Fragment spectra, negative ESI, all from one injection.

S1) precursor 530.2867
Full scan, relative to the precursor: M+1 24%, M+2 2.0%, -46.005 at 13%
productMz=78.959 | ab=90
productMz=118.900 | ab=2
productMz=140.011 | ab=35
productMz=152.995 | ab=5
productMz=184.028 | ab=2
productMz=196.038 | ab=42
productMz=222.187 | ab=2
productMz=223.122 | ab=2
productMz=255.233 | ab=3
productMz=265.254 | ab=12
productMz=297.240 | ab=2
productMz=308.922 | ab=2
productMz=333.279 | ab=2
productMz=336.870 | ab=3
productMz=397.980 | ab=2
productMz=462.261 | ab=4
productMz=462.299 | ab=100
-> Ion formula C24H46NNaO8P-; adduct and structure open. Class: Glycerophospholipids. This ion alone may not settle the call. Confidence 0.97. It comes off at 706 s. Energy setting: 35.
Peaks:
78.959 O3P-
265.254 C18H33O-
462.261 C22H41NO7P-
462.299 C23H45NO6P-

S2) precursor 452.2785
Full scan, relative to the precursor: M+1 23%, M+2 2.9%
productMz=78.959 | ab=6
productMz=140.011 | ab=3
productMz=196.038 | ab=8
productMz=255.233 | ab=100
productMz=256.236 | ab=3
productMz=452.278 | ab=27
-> Lipid: LPE 16:0 (C21H44NO7P, [M-H]-). Branching and the place of the chain on the backbone are not determined. It comes off at 674 s. Energy setting: 35.
Peaks:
78.959 O3P-
196.038 C5H11NO5P-
255.233 C16H31O2-
452.278 precursor

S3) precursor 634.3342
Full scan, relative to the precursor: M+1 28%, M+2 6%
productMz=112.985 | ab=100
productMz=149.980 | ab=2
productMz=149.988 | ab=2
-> Ion formula C28H54NNaO11P-; adduct and structure open. This ion alone may not settle the call. Confidence 0.98. It comes off at 679 s. Energy setting: 35.
Peaks:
112.985 C2H2NaO4-

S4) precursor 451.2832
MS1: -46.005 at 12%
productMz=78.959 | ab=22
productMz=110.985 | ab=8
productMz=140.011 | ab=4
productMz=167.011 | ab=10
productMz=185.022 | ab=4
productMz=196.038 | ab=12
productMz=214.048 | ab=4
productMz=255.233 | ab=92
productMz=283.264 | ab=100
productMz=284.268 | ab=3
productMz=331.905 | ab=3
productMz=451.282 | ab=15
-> Ion formula C22H44O7P-; adduct and structure open. Class: Glycerophospholipids. Confidence 0.99. It comes off at 677 s. Energy setting: 35.
Peaks:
78.959 O3P-
110.985 CH4O4P-
167.011 C4H8O5P-
185.022 C4H10O6P-
255.233 C16H31O2-
283.264 C18H35O2-
451.282 precursor

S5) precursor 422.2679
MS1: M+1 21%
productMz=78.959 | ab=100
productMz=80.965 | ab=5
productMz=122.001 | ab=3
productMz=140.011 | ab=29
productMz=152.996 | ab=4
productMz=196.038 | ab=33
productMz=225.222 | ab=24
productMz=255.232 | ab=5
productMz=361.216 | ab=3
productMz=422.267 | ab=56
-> Ion formula C20H41NO6P-; adduct and structure open. Class: Glycerophospholipids. Confidence 1.00. It comes off at 668 s. Energy setting: 35.
Peaks:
78.959 O3P-
140.011 C2H7NO4P-
152.996 C3H6O5P-
196.038 C5H11NO5P-
225.222 C15H29O-
255.232 C16H31O2-
422.267 precursor

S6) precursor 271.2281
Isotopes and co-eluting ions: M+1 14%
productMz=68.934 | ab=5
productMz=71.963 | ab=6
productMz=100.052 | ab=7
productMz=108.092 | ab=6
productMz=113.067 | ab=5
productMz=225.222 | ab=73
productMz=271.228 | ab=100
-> Ion formula C16H31O3-; adduct and structure open. Class: Fatty Acyls. Possibly formed in the source. Confidence 1.00. It comes off at 688 s. Energy setting: 35.
Peaks:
225.222 C15H29O-
271.228 precursor

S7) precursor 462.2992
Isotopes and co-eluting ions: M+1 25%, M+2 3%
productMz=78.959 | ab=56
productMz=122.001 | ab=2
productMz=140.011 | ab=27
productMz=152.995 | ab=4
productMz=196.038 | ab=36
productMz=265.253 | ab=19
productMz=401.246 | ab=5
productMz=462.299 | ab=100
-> Ion formula C23H45NO6P-; adduct and structure open. Class: Glycerophospholipids. Confidence 1.00. It comes off at 708 s. Energy setting: 35.
Peaks:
78.959 O3P-
122.001 C2H5NO3P-
140.011 C2H7NO4P-
152.995 C3H6O5P-
196.038 C5H11NO5P-
265.253 C18H33O-
401.246 C21H38O5P-
462.299 precursor

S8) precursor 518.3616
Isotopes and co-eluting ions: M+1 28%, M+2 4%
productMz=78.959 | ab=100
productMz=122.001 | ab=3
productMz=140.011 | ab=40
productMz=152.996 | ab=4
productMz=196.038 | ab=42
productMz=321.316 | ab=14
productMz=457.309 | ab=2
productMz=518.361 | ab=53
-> Ion formula C27H53NO6P-; adduct and structure open. Class: Glycerophospholipids. Confidence 1.00. It comes off at 677 s. Energy setting: 35.
Peaks:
78.959 O3P-
140.011 C2H7NO4P-
196.038 C5H11NO5P-
321.316 C22H41O-
518.361 precursor

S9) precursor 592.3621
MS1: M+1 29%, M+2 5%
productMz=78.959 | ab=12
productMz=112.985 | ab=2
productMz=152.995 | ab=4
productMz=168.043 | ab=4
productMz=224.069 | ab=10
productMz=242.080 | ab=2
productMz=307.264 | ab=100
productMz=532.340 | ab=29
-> LPC 20:2, C28H54NO7P, [M+HCOO]-; lysophosphatidylcholine by its class-specific fragments. Double-bond position and branching are not determined. It comes off at 691 s. Energy setting: 35.
Peaks:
78.959 O3P-
224.069 C7H15NO5P-
307.264 C20H35O2-
532.340 C27H51NO7P-

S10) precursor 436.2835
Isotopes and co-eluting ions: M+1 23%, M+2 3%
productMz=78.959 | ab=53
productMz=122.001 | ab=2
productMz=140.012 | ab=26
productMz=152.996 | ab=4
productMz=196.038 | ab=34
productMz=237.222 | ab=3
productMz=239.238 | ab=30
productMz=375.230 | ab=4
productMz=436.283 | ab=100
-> Ion formula C21H43NO6P-; adduct and structure open. Class: Glycerophospholipids. Confidence 1.00. It comes off at 692 s. Energy setting: 35.
Peaks:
78.959 O3P-
122.001 C2H5NO3P-
140.012 C2H7NO4P-
152.996 C3H6O5P-
196.038 C5H11NO5P-
237.222 C16H29O-
239.238 C16H31O-
375.230 C19H36O5P-
436.283 precursor

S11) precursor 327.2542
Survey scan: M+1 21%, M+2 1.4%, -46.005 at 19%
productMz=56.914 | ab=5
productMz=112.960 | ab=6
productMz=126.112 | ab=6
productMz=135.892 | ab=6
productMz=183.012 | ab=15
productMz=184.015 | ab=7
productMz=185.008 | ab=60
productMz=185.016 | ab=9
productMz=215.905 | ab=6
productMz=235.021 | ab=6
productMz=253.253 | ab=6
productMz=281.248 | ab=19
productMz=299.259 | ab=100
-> Ion formula C19H35O4-; adduct and structure open. Class: Fatty Acyls. Confidence 1.00. It comes off at 695 s. Energy setting: 35.
Peaks:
253.253 C17H33O-
281.248 C18H33O2-
299.259 C18H35O3-

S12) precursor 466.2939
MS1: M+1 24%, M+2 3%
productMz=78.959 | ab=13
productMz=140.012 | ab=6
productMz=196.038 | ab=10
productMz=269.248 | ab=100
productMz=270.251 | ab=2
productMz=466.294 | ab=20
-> LPE 17:0, C22H46NO7P, [M-H]-; lysophosphatidylethanolamine by its class-specific fragments. It comes off at 689 s. Energy setting: 35.
Peaks:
78.959 O3P-
140.012 C2H7NO4P-
196.038 C5H11NO5P-
269.248 C17H33O2-
466.294 precursor

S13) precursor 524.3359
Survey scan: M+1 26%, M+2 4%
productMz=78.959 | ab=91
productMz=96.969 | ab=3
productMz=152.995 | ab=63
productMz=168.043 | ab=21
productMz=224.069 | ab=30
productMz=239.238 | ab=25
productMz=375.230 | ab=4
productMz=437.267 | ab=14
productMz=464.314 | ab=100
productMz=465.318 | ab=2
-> Ion formula C25H51NO8P-; adduct and structure open. Class: Glycerophospholipids. Confidence 0.99. It comes off at 686 s. Energy setting: 35.
Peaks:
78.959 O3P-
152.995 C3H6O5P-
168.043 C4H11NO4P-
224.069 C7H15NO5P-
239.238 C16H31O-
437.267 C21H42O7P-
464.314 C23H47NO6P-

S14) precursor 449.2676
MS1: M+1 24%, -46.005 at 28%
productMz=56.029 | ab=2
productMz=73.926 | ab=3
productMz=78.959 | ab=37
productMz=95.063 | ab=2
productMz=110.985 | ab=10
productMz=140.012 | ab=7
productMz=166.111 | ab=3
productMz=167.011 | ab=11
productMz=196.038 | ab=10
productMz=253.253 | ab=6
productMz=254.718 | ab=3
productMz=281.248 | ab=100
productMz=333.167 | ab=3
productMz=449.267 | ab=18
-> Ion formula C22H42O7P-; adduct and structure open. Class: Glycerophospholipids. Confidence 0.99. It comes off at 708 s. Energy setting: 35.
Peaks:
78.959 O3P-
110.985 CH4O4P-
167.011 C4H8O5P-
253.253 C17H33O-
281.248 C18H33O2-
449.267 precursor

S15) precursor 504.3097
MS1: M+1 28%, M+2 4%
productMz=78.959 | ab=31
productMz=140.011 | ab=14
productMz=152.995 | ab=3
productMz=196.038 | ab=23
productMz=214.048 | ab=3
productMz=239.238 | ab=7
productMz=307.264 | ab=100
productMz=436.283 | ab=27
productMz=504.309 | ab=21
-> [M-H]- of LPE 20:2, C25H48NO7P (rule-based lipid annotation). It comes off at 697 s. Energy setting: 35.
Peaks:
78.959 O3P-
140.011 C2H7NO4P-
196.038 C5H11NO5P-
239.238 C16H31O-
307.264 C20H35O2-
436.283 C21H43NO6P-
504.309 precursor

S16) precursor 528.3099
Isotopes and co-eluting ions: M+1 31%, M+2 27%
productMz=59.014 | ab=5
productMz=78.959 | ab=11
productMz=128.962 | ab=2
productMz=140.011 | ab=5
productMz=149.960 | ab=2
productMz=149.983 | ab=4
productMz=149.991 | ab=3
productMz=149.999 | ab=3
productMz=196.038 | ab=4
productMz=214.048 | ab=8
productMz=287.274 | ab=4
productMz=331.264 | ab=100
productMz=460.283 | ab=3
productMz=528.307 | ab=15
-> Level 3: LPE 22:4 | C27H48NO7P | [M-H]-. Double-bond position and branching are not determined. It comes off at 674 s. Energy setting: 35.
Peaks:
59.014 C2H3O2-
78.959 O3P-
140.011 C2H7NO4P-
214.048 C5H13NO6P-
287.274 C21H35-
331.264 C22H35O2-
528.307 precursor

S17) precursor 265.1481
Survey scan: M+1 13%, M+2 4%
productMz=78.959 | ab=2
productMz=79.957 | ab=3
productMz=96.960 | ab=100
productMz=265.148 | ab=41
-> [M-H]- of C12H26O4S: Dodecyl sulfate, CCCCCCCCCCCCOS(=O)(=O)O, or an isomer much like it. Class: Organic sulfuric acids and derivatives. Confidence 0.91. It comes off at 709 s. Energy setting: 35.
Peaks:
96.960 HO4S-
265.148 precursor
Chance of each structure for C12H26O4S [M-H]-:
Dodecyl sulfate, CCCCCCCCCCCCOS(=O)(=O)O 0.91
not listed 0.09

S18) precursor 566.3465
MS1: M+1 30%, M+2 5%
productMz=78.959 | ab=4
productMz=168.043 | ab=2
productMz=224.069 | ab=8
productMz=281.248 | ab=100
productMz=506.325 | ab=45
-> [M+HCOO]- of LPC 18:1, C26H52NO7P (rule-based lipid annotation). It comes off at 681 s. Energy setting: 35.
Peaks:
78.959 O3P-
224.069 C7H15NO5P-
281.248 C18H33O2-
506.325 C25H49NO7P-

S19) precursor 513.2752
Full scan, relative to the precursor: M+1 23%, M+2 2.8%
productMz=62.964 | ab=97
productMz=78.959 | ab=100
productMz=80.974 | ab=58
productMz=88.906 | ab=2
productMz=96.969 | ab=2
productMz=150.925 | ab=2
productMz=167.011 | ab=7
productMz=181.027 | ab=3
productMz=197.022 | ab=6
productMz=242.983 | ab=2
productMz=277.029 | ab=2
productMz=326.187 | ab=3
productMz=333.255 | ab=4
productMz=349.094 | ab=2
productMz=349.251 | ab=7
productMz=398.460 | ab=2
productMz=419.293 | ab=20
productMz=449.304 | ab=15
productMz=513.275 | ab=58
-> The ion is best explained as C23H47O8P2-. It comes off at 695 s. Energy setting: 35.
Peaks:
78.959 O3P-
80.974 H2O3P-
167.011 C4H8O5P-
349.251 C18H38O4P-
419.293 C22H44O5P-
513.275 precursor

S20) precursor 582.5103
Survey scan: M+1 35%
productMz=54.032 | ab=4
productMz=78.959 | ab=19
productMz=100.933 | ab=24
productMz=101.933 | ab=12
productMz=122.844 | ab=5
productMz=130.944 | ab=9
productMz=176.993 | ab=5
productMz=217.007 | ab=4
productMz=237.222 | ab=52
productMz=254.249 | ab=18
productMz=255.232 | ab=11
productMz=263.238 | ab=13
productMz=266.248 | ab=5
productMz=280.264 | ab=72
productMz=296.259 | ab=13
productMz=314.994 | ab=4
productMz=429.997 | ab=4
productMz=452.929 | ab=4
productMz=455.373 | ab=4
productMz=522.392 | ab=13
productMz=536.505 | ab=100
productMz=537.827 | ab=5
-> Ion formula C35H68NO5-; adduct and structure open. Class: Sphingolipids. Confidence 1.00. It comes off at 661 s. Energy setting: 35.
Peaks:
237.222 C16H29O-
254.249 C16H32NO-
255.232 C16H31O2-
263.238 C18H31O-
266.248 C17H32NO-
280.264 C18H34NO-
296.259 C18H34NO2-
455.373 C27H51O5-
536.505 C34H66NO3-

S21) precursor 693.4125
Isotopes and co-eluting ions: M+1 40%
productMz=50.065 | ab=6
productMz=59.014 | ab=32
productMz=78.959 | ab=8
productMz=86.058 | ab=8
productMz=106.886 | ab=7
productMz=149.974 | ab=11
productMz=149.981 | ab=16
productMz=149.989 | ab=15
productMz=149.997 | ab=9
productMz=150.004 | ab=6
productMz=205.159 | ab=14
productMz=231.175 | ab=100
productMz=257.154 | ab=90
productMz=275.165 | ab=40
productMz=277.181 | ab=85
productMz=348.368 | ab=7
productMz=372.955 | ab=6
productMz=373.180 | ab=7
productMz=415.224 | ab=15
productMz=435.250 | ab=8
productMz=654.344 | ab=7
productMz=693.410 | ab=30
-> C40H57N2O8-; most likely C40H58N2O8 as [M-H]-. No structure assigned. Class: Carboxylic acids and derivatives. Confidence 0.94. It comes off at 685 s. Energy setting: 35.
Peaks:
59.014 C2H3O2-
150.004 C3H4NO6-
205.159 C14H21O-
231.175 C16H23O-
257.154 C17H21O2-
275.165 C17H23O3-
277.181 C17H25O3-
373.180 C25H25O3-
435.250 C23H35N2O6-
693.410 precursor
Chance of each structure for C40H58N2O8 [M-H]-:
CC(C)(C)c1cc(C=CC(=O)OCCNC(=O)C(=O)NCCOC(=O)CCc2cc(C(C)(C)C)c(O)c(C(C)(C)C)c2)cc(C(C)(C)C)c1O (in silico) 0.22
not listed 0.78

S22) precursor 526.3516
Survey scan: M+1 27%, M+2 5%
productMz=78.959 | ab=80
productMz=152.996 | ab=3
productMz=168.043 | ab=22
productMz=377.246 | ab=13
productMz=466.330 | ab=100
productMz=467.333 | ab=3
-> Ion formula C25H53NO8P-; adduct and structure open. Class: Glycerophospholipids. Confidence 0.98. It comes off at 694 s. Energy setting: 35.
Peaks:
78.959 O3P-
168.043 C4H11NO4P-
377.246 C19H38O5P-
466.330 C23H49NO6P-

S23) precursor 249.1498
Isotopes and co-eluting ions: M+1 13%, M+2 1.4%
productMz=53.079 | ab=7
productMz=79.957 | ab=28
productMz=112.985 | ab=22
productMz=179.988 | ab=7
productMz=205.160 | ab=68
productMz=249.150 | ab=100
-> C15H21O3-; most likely C15H22O3 as [M-H]-. No structure assigned. Confidence 0.98. It comes off at 663 s. Energy setting: 35.
Peaks:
205.160 C14H21O-
249.150 precursor
Chance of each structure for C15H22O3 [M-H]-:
3,5-Di-Tert-Butyl-4-Hydroxybenzoic Acid, CC(C)(C)c1cc(C(=O)O)cc(C(C)(C)C)c1O 0.24
3,5-ditert-butyl-2-hydroxybenzoic acid, CC(C)(C)c1cc(C(=O)O)c(O)c(C(C)(C)C)c1 0.06
not listed 0.70

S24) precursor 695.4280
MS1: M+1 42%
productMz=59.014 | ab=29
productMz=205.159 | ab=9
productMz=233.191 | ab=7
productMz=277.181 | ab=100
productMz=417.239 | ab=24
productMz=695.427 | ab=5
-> Putatively Antioxidant 697 (C40H60N2O8, [M-H]-): CC(C)(C)c1cc(CCC(=O)OCCNC(=O)C(=O)NCCOC(=O)CCc2cc(C(C)(C)C)c(O)c(C(C)(C)C)c2)cc(C(C)(C)C)c1O A positional isomer or stereoisomer could give the same spectrum. It comes off at 679 s. Energy setting: 35.
Peaks:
59.014 C2H3O2- acetate or sugar cross-ring ion
205.159 C14H21O- (*c1cc(C(C)(C)C)c(O)c(C(C)(C)C)c1)
233.191 C16H25O- (*CCc1cc(C(C)(C)C)c(O)c(C(C)(C)C)c1)
277.181 C17H25O3- (*OC(=O)CCc1cc(C(C)(C)C)c(O)c(C(C)(C)C)c1)
417.239 C23H33N2O5-
695.427 precursor

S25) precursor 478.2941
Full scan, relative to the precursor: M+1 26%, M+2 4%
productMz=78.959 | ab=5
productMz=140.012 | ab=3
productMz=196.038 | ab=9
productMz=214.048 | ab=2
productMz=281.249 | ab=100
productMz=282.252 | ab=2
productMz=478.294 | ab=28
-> Lipid: LPE 18:1 (C23H46NO7P, [M-H]-). It comes off at 683 s. Energy setting: 35.
Peaks:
78.959 O3P-
196.038 C5H11NO5P-
281.249 C18H33O2-
478.294 precursor

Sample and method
Sample origin: Homo sapiens
Instrument: Thermo Fusion Tribrid Orbitrap
Sample metadata: clinical group: non-IBD control; material: colon biopsy; treatment: none (non-IBD control); chromatography: Reversed phase; ACQUITY UPLC CSH C18 (100 x 1 mm, 1.7 um); sample source: Biopsy; factor: Control
Study: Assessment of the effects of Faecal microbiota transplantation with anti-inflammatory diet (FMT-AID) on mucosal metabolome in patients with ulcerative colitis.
